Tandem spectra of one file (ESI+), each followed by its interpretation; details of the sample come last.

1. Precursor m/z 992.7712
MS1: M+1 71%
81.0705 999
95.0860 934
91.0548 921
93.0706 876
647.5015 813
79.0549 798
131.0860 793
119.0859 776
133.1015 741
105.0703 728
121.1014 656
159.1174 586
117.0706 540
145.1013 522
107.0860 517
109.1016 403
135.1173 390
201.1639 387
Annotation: Likely formula C65H98O6 ([M+NH4]+, ion C65H102NO6+). Retention 13.4 min.
Peaks:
- m/z 201.1639 C15H21+
- m/z 159.1174 C12H15+
- m/z 145.1013 C11H13+
- m/z 135.1173 C10H15+
- m/z 133.1015 C10H13+
- m/z 131.0860 C10H11+
- m/z 121.1014 C9H13+
- m/z 119.0859 C9H11+
- m/z 117.0706 C9H9+
- m/z 109.1016 C8H13+
- m/z 107.0860 C8H11+
- m/z 105.0703 C8H9+
- m/z 95.0860 C7H11+
- m/z 93.0706 C7H9+
- m/z 91.0548 C7H7+
- m/z 81.0705 C6H9+
- m/z 79.0549 C6H7+

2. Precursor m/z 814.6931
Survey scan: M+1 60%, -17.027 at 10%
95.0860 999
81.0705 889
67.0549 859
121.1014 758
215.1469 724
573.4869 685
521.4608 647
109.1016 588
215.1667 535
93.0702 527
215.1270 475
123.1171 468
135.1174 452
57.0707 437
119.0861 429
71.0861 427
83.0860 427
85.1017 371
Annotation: triacylglycerol; TG 48:5; C51H88O6; [M+NH4]+. Retention 13.5 min.
Peaks:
- m/z 521.4608 C33H61O4+
- m/z 135.1174 C10H15+
- m/z 123.1171 C9H15+
- m/z 121.1014 C9H13+
- m/z 119.0861 C9H11+
- m/z 109.1016 C8H13+
- m/z 95.0860 C7H11+
- m/z 93.0702 C7H9+
- m/z 85.1017 C6H13+
- m/z 83.0860 C6H11+
- m/z 81.0705 C6H9+
- m/z 71.0861 C5H11+
- m/z 67.0549 C5H7+
- m/z 57.0707 C4H9+

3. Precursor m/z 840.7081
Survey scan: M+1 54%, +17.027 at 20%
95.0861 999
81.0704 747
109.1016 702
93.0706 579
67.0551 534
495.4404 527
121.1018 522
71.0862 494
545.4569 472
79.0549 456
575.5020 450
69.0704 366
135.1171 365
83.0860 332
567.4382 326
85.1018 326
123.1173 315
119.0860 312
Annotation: Likely formula C53H90O6 ([M+NH4]+, ion C53H94NO6+). Retention 13.9 min.
Peaks:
- m/z 545.4569 C35H61O4+
- m/z 135.1171 C10H15+
- m/z 123.1173 C9H15+
- m/z 121.1018 C9H13+
- m/z 119.0860 C9H11+
- m/z 109.1016 C8H13+
- m/z 95.0861 C7H11+
- m/z 93.0706 C7H9+
- m/z 85.1018 C6H13+
- m/z 83.0860 C6H11+
- m/z 81.0704 C6H9+
- m/z 79.0549 C6H7+
- m/z 71.0862 C5H11+
- m/z 69.0704 C5H9+
- m/z 67.0551 C5H7+

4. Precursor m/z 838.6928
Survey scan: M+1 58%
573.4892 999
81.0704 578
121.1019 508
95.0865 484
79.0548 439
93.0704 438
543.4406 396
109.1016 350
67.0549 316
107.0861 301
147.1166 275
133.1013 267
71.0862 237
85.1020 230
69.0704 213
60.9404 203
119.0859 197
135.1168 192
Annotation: [M+NH4]+ of TG 50:7, C53H88O6 (rule-based lipid annotation). Retention 13.5 min.
Peaks:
- m/z 573.4892 C37H65O4+
- m/z 147.1166 C11H15+
- m/z 135.1168 C10H15+
- m/z 133.1013 C10H13+
- m/z 121.1019 C9H13+
- m/z 119.0859 C9H11+
- m/z 109.1016 C8H13+
- m/z 107.0861 C8H11+
- m/z 95.0865 C7H11+
- m/z 93.0704 C7H9+
- m/z 85.1020 C6H13+
- m/z 81.0704 C6H9+
- m/z 79.0548 C6H7+
- m/z 71.0862 C5H11+
- m/z 69.0704 C5H9+
- m/z 67.0549 C5H7+

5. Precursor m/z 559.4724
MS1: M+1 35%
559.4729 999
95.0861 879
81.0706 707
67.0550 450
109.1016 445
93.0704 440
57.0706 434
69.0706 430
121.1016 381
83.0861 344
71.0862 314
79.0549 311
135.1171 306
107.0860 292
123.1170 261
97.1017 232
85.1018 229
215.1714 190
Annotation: Tentative composition C36H63O4+. Retention 13.6 min.
Peaks:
- m/z 559.4729 C36H63O4+ precursor
- m/z 135.1171 C10H15+
- m/z 123.1170 C9H15+
- m/z 121.1016 C9H13+
- m/z 109.1016 C8H13+
- m/z 107.0860 C8H11+
- m/z 97.1017 C7H13+
- m/z 95.0861 C7H11+
- m/z 93.0704 C7H9+
- m/z 85.1018 C6H13+
- m/z 83.0861 C6H11+
- m/z 81.0706 C6H9+
- m/z 79.0549 C6H7+
- m/z 71.0862 C5H11+
- m/z 69.0706 C5H9+
- m/z 67.0550 C5H7+
- m/z 57.0706 C4H9+

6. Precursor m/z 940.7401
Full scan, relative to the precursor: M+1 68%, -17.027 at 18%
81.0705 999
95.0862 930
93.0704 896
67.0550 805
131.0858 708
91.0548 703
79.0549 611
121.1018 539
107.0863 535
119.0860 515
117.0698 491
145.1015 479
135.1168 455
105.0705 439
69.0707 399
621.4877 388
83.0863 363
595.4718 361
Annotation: Tentative composition C61H98NO6+. Retention 13.4 min.
Peaks:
- m/z 145.1015 C11H13+
- m/z 135.1168 C10H15+
- m/z 131.0858 C10H11+
- m/z 121.1018 C9H13+
- m/z 119.0860 C9H11+
- m/z 117.0698 C9H9+
- m/z 107.0863 C8H11+
- m/z 105.0705 C8H9+
- m/z 95.0862 C7H11+
- m/z 93.0704 C7H9+
- m/z 91.0548 C7H7+
- m/z 83.0863 C6H11+
- m/z 81.0705 C6H9+
- m/z 79.0549 C6H7+
- m/z 69.0707 C5H9+
- m/z 67.0550 C5H7+

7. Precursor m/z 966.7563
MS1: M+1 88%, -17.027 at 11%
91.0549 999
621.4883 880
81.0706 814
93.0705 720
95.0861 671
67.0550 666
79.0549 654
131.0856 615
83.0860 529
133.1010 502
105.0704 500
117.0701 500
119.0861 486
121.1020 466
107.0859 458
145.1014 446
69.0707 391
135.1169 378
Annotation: Likely formula C63H96O6 ([M+NH4]+, ion C63H100NO6+). Class: Glycerolipids. Retention 13.6 min.
Peaks:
- m/z 621.4883 C41H65O4+
- m/z 145.1014 C11H13+
- m/z 135.1169 C10H15+
- m/z 133.1010 C10H13+
- m/z 131.0856 C10H11+
- m/z 121.1020 C9H13+
- m/z 119.0861 C9H11+
- m/z 117.0701 C9H9+
- m/z 107.0859 C8H11+
- m/z 105.0704 C8H9+
- m/z 95.0861 C7H11+
- m/z 93.0705 C7H9+
- m/z 91.0549 C7H7+
- m/z 83.0860 C6H11+
- m/z 81.0706 C6H9+
- m/z 79.0549 C6H7+
- m/z 69.0707 C5H9+
- m/z 67.0550 C5H7+

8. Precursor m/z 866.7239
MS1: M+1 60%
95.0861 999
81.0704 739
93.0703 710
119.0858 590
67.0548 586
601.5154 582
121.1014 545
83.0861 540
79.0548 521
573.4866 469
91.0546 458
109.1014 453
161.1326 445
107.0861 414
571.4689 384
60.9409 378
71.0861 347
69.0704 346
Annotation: Tentative composition C55H96NO6+. Retention 13.7 min.
Peaks:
- m/z 161.1326 C12H17+
- m/z 121.1014 C9H13+
- m/z 119.0858 C9H11+
- m/z 109.1014 C8H13+
- m/z 107.0861 C8H11+
- m/z 95.0861 C7H11+
- m/z 93.0703 C7H9+
- m/z 91.0546 C7H7+
- m/z 83.0861 C6H11+
- m/z 81.0704 C6H9+
- m/z 79.0548 C6H7+
- m/z 71.0861 C5H11+
- m/z 69.0704 C5H9+
- m/z 67.0548 C5H7+

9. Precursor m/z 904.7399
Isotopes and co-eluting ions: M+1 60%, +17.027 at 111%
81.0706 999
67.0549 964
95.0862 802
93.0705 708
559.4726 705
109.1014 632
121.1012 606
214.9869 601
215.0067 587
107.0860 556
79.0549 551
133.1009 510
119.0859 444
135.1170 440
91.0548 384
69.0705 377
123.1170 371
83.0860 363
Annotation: Likely formula C58H94O6 ([M+NH4]+, ion C58H98NO6+). Class: Glycerolipids. Retention 13.8 min.
Peaks:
- m/z 559.4726 C36H63O4+
- m/z 135.1170 C10H15+
- m/z 133.1009 C10H13+
- m/z 123.1170 C9H15+
- m/z 121.1012 C9H13+
- m/z 119.0859 C9H11+
- m/z 109.1014 C8H13+
- m/z 107.0860 C8H11+
- m/z 95.0862 C7H11+
- m/z 93.0705 C7H9+
- m/z 91.0548 C7H7+
- m/z 83.0860 C6H11+
- m/z 81.0706 C6H9+
- m/z 79.0549 C6H7+
- m/z 69.0705 C5H9+
- m/z 67.0549 C5H7+

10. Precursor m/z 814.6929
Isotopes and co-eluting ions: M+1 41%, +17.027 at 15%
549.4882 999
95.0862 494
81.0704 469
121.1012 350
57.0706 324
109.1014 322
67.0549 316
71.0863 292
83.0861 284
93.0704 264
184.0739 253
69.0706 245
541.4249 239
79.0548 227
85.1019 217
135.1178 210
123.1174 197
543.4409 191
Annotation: Level 3: TG 48:5 | C51H88O6 | [M+NH4]+. Retention 13.7 min.
Peaks:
- m/z 549.4882 C35H65O4+
- m/z 135.1178 C10H15+
- m/z 123.1174 C9H15+
- m/z 121.1012 C9H13+
- m/z 109.1014 C8H13+
- m/z 95.0862 C7H11+
- m/z 93.0704 C7H9+
- m/z 85.1019 C6H13+
- m/z 83.0861 C6H11+
- m/z 81.0704 C6H9+
- m/z 79.0548 C6H7+
- m/z 71.0863 C5H11+
- m/z 69.0706 C5H9+
- m/z 67.0549 C5H7+
- m/z 57.0706 C4H9+

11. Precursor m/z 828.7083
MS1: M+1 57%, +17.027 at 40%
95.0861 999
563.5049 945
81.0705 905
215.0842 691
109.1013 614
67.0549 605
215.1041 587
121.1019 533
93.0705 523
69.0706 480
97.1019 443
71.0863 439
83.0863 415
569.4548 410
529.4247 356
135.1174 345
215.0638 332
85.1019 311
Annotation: Lipid: TG 49:5 (C52H90O6, [M+NH4]+). Retention 13.8 min.
Peaks:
- m/z 563.5049 C36H67O4+
- m/z 135.1174 C10H15+
- m/z 121.1019 C9H13+
- m/z 109.1013 C8H13+
- m/z 97.1019 C7H13+
- m/z 95.0861 C7H11+
- m/z 93.0705 C7H9+
- m/z 85.1019 C6H13+
- m/z 83.0863 C6H11+
- m/z 81.0705 C6H9+
- m/z 71.0863 C5H11+
- m/z 69.0706 C5H9+
- m/z 67.0549 C5H7+

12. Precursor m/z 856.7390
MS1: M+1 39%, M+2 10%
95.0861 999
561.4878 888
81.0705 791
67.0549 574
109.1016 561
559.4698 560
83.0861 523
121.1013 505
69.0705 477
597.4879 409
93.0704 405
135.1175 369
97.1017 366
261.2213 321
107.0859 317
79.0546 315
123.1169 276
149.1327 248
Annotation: Tentative composition C54H98NO6+. Retention 13.9 min.
Peaks:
- m/z 597.4879 C39H65O4+
- m/z 149.1327 C11H17+
- m/z 135.1175 C10H15+
- m/z 123.1169 C9H15+
- m/z 121.1013 C9H13+
- m/z 109.1016 C8H13+
- m/z 107.0859 C8H11+
- m/z 97.1017 C7H13+
- m/z 95.0861 C7H11+
- m/z 93.0704 C7H9+
- m/z 83.0861 C6H11+
- m/z 81.0705 C6H9+
- m/z 79.0546 C6H7+
- m/z 69.0705 C5H9+
- m/z 67.0549 C5H7+

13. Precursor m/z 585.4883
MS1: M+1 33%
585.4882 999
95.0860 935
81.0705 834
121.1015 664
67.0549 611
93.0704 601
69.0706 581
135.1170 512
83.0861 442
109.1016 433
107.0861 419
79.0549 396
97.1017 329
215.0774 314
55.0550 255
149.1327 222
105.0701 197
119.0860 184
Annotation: Composition C38H65O4+; not identified further. Retention 13.6 min.
Peaks:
- m/z 585.4882 C38H65O4+ precursor
- m/z 149.1327 C11H17+
- m/z 135.1170 C10H15+
- m/z 121.1015 C9H13+
- m/z 119.0860 C9H11+
- m/z 109.1016 C8H13+
- m/z 107.0861 C8H11+
- m/z 105.0701 C8H9+
- m/z 97.1017 C7H13+
- m/z 95.0860 C7H11+
- m/z 93.0704 C7H9+
- m/z 83.0861 C6H11+
- m/z 81.0705 C6H9+
- m/z 79.0549 C6H7+
- m/z 69.0706 C5H9+
- m/z 67.0549 C5H7+
- m/z 55.0550 C4H7+

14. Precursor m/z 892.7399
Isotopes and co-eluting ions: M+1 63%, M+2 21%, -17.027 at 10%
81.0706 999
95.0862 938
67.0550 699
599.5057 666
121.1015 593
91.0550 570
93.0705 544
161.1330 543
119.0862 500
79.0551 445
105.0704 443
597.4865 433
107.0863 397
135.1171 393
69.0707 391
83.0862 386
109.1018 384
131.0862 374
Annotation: Level 3: TG 54:8 | C57H94O6 | [M+NH4]+. Only the total of carbons and double bonds is known. Retention 13.7 min.
Peaks:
- m/z 599.5057 C39H67O4+
- m/z 161.1330 C12H17+
- m/z 135.1171 C10H15+
- m/z 131.0862 C10H11+
- m/z 121.1015 C9H13+
- m/z 119.0862 C9H11+
- m/z 109.1018 C8H13+
- m/z 107.0863 C8H11+
- m/z 105.0704 C8H9+
- m/z 95.0862 C7H11+
- m/z 93.0705 C7H9+
- m/z 91.0550 C7H7+
- m/z 83.0862 C6H11+
- m/z 81.0706 C6H9+
- m/z 79.0551 C6H7+
- m/z 69.0707 C5H9+
- m/z 67.0550 C5H7+

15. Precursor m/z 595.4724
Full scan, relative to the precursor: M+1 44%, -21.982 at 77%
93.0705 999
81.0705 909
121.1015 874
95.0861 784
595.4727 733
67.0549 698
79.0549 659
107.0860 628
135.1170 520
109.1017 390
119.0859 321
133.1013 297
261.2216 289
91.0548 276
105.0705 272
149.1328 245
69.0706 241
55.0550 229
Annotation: Composition C39H63O4+; not identified further. Retention 13.9 min.
Peaks:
- m/z 595.4727 C39H63O4+ precursor
- m/z 261.2216 C18H29O+
- m/z 149.1328 C11H17+
- m/z 135.1170 C10H15+
- m/z 133.1013 C10H13+
- m/z 121.1015 C9H13+
- m/z 119.0859 C9H11+
- m/z 109.1017 C8H13+
- m/z 107.0860 C8H11+
- m/z 105.0705 C8H9+
- m/z 95.0861 C7H11+
- m/z 93.0705 C7H9+
- m/z 91.0548 C7H7+
- m/z 81.0705 C6H9+
- m/z 79.0549 C6H7+
- m/z 69.0706 C5H9+
- m/z 67.0549 C5H7+
- m/z 55.0550 C4H7+

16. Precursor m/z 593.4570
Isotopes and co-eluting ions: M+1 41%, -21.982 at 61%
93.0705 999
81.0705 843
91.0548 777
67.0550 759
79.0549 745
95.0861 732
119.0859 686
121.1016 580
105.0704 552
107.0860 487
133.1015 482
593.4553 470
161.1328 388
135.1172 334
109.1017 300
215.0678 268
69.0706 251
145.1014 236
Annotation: Composition C39H61O4+; not identified further. Retention 13.3 min.
Peaks:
- m/z 593.4553 C39H61O4+ precursor
- m/z 161.1328 C12H17+
- m/z 145.1014 C11H13+
- m/z 135.1172 C10H15+
- m/z 133.1015 C10H13+
- m/z 121.1016 C9H13+
- m/z 119.0859 C9H11+
- m/z 109.1017 C8H13+
- m/z 107.0860 C8H11+
- m/z 105.0704 C8H9+
- m/z 95.0861 C7H11+
- m/z 93.0705 C7H9+
- m/z 91.0548 C7H7+
- m/z 81.0705 C6H9+
- m/z 79.0549 C6H7+
- m/z 69.0706 C5H9+
- m/z 67.0550 C5H7+

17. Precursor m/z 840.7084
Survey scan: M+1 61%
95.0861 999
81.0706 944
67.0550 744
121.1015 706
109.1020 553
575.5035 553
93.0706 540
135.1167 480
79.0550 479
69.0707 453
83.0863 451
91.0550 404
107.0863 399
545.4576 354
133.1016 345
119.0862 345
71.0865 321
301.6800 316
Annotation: Lipid: TG 50:6 (C53H90O6, [M+NH4]+). Retention 13.7 min.
Peaks:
- m/z 575.5035 C37H67O4+
- m/z 545.4576 C35H61O4+
- m/z 135.1167 C10H15+
- m/z 133.1016 C10H13+
- m/z 121.1015 C9H13+
- m/z 119.0862 C9H11+
- m/z 109.1020 C8H13+
- m/z 107.0863 C8H11+
- m/z 95.0861 C7H11+
- m/z 93.0706 C7H9+
- m/z 91.0550 C7H7+
- m/z 83.0863 C6H11+
- m/z 81.0706 C6H9+
- m/z 79.0550 C6H7+
- m/z 71.0865 C5H11+
- m/z 69.0707 C5H9+
- m/z 67.0550 C5H7+

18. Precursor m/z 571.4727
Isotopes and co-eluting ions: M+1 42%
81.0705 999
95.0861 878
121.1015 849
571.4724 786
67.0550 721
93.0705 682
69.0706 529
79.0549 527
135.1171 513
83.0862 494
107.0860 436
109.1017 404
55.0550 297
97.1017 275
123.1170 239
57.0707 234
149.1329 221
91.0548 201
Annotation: Composition C37H63O4+; not identified further. Class: Glycerolipids. Retention 13.9 min.
Peaks:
- m/z 571.4724 C37H63O4+ precursor
- m/z 149.1329 C11H17+
- m/z 135.1171 C10H15+
- m/z 123.1170 C9H15+
- m/z 121.1015 C9H13+
- m/z 109.1017 C8H13+
- m/z 107.0860 C8H11+
- m/z 97.1017 C7H13+
- m/z 95.0861 C7H11+
- m/z 93.0705 C7H9+
- m/z 91.0548 C7H7+
- m/z 83.0862 C6H11+
- m/z 81.0705 C6H9+
- m/z 79.0549 C6H7+
- m/z 69.0706 C5H9+
- m/z 67.0550 C5H7+
- m/z 57.0707 C4H9+
- m/z 55.0550 C4H7+

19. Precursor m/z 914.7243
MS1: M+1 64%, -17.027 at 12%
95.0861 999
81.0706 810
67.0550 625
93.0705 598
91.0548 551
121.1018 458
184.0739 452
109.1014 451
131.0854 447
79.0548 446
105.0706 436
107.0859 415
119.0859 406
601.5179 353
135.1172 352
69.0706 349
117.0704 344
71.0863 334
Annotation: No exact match. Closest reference: TG 62:15 ([M+NH4]+ 990.7545), shifted by -76.0313 (-C6H4). Ion C59H96NO6+, neutral C59H92O6. The link is tentative. Retention 13.4 min.
Peaks:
- m/z 184.0739 C9H12O4+•
- m/z 135.1172 C10H15+
- m/z 131.0854 C10H11+
- m/z 121.1018 C9H13+
- m/z 119.0859 C9H11+
- m/z 117.0704 C9H9+
- m/z 109.1014 C8H13+
- m/z 107.0859 C8H11+
- m/z 105.0706 C8H9+
- m/z 95.0861 C7H11+
- m/z 93.0705 C7H9+
- m/z 91.0548 C7H7+
- m/z 81.0706 C6H9+
- m/z 79.0548 C6H7+
- m/z 71.0863 C5H11+
- m/z 69.0706 C5H9+
- m/z 67.0550 C5H7+

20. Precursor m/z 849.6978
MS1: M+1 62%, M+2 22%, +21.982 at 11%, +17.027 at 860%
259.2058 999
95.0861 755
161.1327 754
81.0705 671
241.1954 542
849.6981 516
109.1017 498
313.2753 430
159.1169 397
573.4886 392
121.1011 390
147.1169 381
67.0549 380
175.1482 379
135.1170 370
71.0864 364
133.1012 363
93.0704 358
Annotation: Tentative composition C55H93O6+. Retention 13.7 min.
Peaks:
- m/z 849.6981 C55H93O6+ precursor
- m/z 573.4886 C37H65O4+
- m/z 313.2753 C19H37O3+
- m/z 259.2058 C18H27O+
- m/z 241.1954 C18H25+
- m/z 175.1482 C13H19+
- m/z 161.1327 C12H17+
- m/z 159.1169 C12H15+
- m/z 147.1169 C11H15+
- m/z 135.1170 C10H15+
- m/z 133.1012 C10H13+
- m/z 121.1011 C9H13+
- m/z 109.1017 C8H13+
- m/z 95.0861 C7H11+
- m/z 93.0704 C7H9+
- m/z 81.0705 C6H9+
- m/z 71.0864 C5H11+
- m/z 67.0549 C5H7+

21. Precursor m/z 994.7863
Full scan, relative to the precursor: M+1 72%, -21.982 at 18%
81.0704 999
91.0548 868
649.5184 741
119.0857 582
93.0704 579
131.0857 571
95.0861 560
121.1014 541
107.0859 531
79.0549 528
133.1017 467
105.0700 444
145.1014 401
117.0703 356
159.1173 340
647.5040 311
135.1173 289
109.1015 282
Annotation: Tentative composition C65H104NO6+. Retention 13.8 min.
Peaks:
- m/z 647.5040 C43H67O4+
- m/z 159.1173 C12H15+
- m/z 145.1014 C11H13+
- m/z 135.1173 C10H15+
- m/z 133.1017 C10H13+
- m/z 131.0857 C10H11+
- m/z 121.1014 C9H13+
- m/z 119.0857 C9H11+
- m/z 117.0703 C9H9+
- m/z 109.1015 C8H13+
- m/z 107.0859 C8H11+
- m/z 105.0700 C8H9+
- m/z 95.0861 C7H11+
- m/z 93.0704 C7H9+
- m/z 91.0548 C7H7+
- m/z 81.0704 C6H9+
- m/z 79.0549 C6H7+

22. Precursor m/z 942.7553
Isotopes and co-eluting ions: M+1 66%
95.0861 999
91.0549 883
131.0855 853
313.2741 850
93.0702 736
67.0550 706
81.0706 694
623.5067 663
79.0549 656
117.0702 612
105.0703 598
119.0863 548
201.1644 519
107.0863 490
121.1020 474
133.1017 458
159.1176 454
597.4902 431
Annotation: Composition C61H100NO6+; not identified further. Class: Glycerolipids. Retention 13.8 min.
Peaks:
- m/z 623.5067 C41H67O4+
- m/z 597.4902 C39H65O4+
- m/z 313.2741 C19H37O3+
- m/z 201.1644 C15H21+
- m/z 159.1176 C12H15+
- m/z 133.1017 C10H13+
- m/z 131.0855 C10H11+
- m/z 121.1020 C9H13+
- m/z 119.0863 C9H11+
- m/z 117.0702 C9H9+
- m/z 107.0863 C8H11+
- m/z 105.0703 C8H9+
- m/z 95.0861 C7H11+
- m/z 93.0702 C7H9+
- m/z 91.0549 C7H7+
- m/z 81.0706 C6H9+
- m/z 79.0549 C6H7+
- m/z 67.0550 C5H7+

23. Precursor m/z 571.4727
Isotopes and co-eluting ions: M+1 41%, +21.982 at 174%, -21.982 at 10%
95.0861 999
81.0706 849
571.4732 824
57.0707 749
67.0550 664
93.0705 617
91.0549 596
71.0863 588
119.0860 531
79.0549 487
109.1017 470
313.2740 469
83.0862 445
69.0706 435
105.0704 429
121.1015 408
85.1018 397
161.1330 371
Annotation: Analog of DG 36:6; mass difference -42.0106, -C2H2O. Likely C37H62O4, observed as [M+H]+. The formula is firmer than the structure. Retention 13.7 min.
Peaks:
- m/z 571.4732 C37H63O4+ precursor
- m/z 161.1330 C12H17+
- m/z 121.1015 C9H13+
- m/z 119.0860 C9H11+
- m/z 109.1017 C8H13+
- m/z 105.0704 C8H9+
- m/z 95.0861 C7H11+
- m/z 93.0705 C7H9+
- m/z 91.0549 C7H7+
- m/z 83.0862 C6H11+
- m/z 81.0706 C6H9+
- m/z 79.0549 C6H7+
- m/z 71.0863 C5H11+
- m/z 69.0706 C5H9+
- m/z 67.0550 C5H7+
- m/z 57.0707 C4H9+

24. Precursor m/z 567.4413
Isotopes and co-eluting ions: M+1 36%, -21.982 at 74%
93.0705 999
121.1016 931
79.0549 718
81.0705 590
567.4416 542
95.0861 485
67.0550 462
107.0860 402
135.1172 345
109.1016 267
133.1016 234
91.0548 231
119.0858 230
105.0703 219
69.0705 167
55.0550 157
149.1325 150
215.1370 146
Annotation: Composition C37H59O4+; not identified further. Retention 13.5 min.
Peaks:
- m/z 567.4416 C37H59O4+ precursor
- m/z 149.1325 C11H17+
- m/z 135.1172 C10H15+
- m/z 133.1016 C10H13+
- m/z 121.1016 C9H13+
- m/z 119.0858 C9H11+
- m/z 109.1016 C8H13+
- m/z 107.0860 C8H11+
- m/z 105.0703 C8H9+
- m/z 95.0861 C7H11+
- m/z 93.0705 C7H9+
- m/z 91.0548 C7H7+
- m/z 81.0705 C6H9+
- m/z 79.0549 C6H7+
- m/z 69.0705 C5H9+
- m/z 67.0550 C5H7+
- m/z 55.0550 C4H7+

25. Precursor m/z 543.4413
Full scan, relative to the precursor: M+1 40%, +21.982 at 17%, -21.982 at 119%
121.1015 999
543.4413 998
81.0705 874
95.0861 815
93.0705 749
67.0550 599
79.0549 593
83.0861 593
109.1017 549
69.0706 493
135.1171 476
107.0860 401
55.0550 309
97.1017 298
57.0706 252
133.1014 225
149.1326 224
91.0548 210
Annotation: Composition C35H59O4+; not identified further. Class: Glycerolipids. Retention 13.8 min.
Peaks:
- m/z 543.4413 C35H59O4+ precursor
- m/z 149.1326 C11H17+
- m/z 135.1171 C10H15+
- m/z 133.1014 C10H13+
- m/z 121.1015 C9H13+
- m/z 109.1017 C8H13+
- m/z 107.0860 C8H11+
- m/z 97.1017 C7H13+
- m/z 95.0861 C7H11+
- m/z 93.0705 C7H9+
- m/z 91.0548 C7H7+
- m/z 83.0861 C6H11+
- m/z 81.0705 C6H9+
- m/z 79.0549 C6H7+
- m/z 69.0706 C5H9+
- m/z 67.0550 C5H7+
- m/z 57.0706 C4H9+
- m/z 55.0550 C4H7+

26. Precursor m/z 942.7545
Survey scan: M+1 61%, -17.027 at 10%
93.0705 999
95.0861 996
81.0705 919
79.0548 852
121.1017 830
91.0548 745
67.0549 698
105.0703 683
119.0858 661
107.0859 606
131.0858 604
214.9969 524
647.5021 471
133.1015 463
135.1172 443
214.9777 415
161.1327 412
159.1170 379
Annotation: Lipid: TG 58:11 (C61H96O6, [M+NH4]+). Retention 13.4 min.
Peaks:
- m/z 161.1327 C12H17+
- m/z 159.1170 C12H15+
- m/z 135.1172 C10H15+
- m/z 133.1015 C10H13+
- m/z 131.0858 C10H11+
- m/z 121.1017 C9H13+
- m/z 119.0858 C9H11+
- m/z 107.0859 C8H11+
- m/z 105.0703 C8H9+
- m/z 95.0861 C7H11+
- m/z 93.0705 C7H9+
- m/z 91.0548 C7H7+
- m/z 81.0705 C6H9+
- m/z 79.0548 C6H7+
- m/z 67.0549 C5H7+

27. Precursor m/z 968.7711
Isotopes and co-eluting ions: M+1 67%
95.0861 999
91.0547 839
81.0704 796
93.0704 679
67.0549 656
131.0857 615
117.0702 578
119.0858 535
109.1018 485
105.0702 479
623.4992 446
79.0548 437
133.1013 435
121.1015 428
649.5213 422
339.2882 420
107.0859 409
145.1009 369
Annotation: [M+NH4]+ of TG 60:12, C63H98O6 (rule-based lipid annotation). Retention 13.8 min.
Peaks:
- m/z 649.5213 C43H69O4+
- m/z 145.1009 C11H13+
- m/z 133.1013 C10H13+
- m/z 131.0857 C10H11+
- m/z 121.1015 C9H13+
- m/z 119.0858 C9H11+
- m/z 117.0702 C9H9+
- m/z 109.1018 C8H13+
- m/z 107.0859 C8H11+
- m/z 105.0702 C8H9+
- m/z 95.0861 C7H11+
- m/z 93.0704 C7H9+
- m/z 91.0547 C7H7+
- m/z 81.0704 C6H9+
- m/z 79.0548 C6H7+
- m/z 67.0549 C5H7+

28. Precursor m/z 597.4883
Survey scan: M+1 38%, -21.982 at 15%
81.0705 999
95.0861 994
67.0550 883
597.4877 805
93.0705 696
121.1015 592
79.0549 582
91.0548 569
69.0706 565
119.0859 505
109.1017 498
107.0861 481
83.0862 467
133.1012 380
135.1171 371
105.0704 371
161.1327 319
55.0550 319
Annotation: Composition C39H65O4+; not identified further. Class: Glycerolipids. Retention 13.7 min.
Peaks:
- m/z 597.4877 C39H65O4+ precursor
- m/z 161.1327 C12H17+
- m/z 135.1171 C10H15+
- m/z 133.1012 C10H13+
- m/z 121.1015 C9H13+
- m/z 119.0859 C9H11+
- m/z 109.1017 C8H13+
- m/z 107.0861 C8H11+
- m/z 105.0704 C8H9+
- m/z 95.0861 C7H11+
- m/z 93.0705 C7H9+
- m/z 91.0548 C7H7+
- m/z 83.0862 C6H11+
- m/z 81.0705 C6H9+
- m/z 79.0549 C6H7+
- m/z 69.0706 C5H9+
- m/z 67.0550 C5H7+
- m/z 55.0550 C4H7+

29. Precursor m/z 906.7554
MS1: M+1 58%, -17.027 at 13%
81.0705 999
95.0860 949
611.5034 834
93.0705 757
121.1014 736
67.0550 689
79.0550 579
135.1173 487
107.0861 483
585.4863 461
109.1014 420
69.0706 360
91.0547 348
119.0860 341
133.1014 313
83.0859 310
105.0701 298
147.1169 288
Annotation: Level 3: TG 55:8 | C58H96O6 | [M+NH4]+. Retention 13.8 min.
Peaks:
- m/z 147.1169 C11H15+
- m/z 135.1173 C10H15+
- m/z 133.1014 C10H13+
- m/z 121.1014 C9H13+
- m/z 119.0860 C9H11+
- m/z 109.1014 C8H13+
- m/z 107.0861 C8H11+
- m/z 105.0701 C8H9+
- m/z 95.0860 C7H11+
- m/z 93.0705 C7H9+
- m/z 91.0547 C7H7+
- m/z 83.0859 C6H11+
- m/z 81.0705 C6H9+
- m/z 79.0550 C6H7+
- m/z 69.0706 C5H9+
- m/z 67.0550 C5H7+

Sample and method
Sample origin: Danio rerio
Acquired on: Thermo Q Exactive HF-X Orbitrap
Method: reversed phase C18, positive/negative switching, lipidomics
Genotype: wild type
Material: muscle
Time: 4 weeks
Sample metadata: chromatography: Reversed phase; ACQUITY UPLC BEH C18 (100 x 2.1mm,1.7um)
Study: Lipidomics of Tango2 Deficient and Wildtype Zebrafish Muscle Tissue
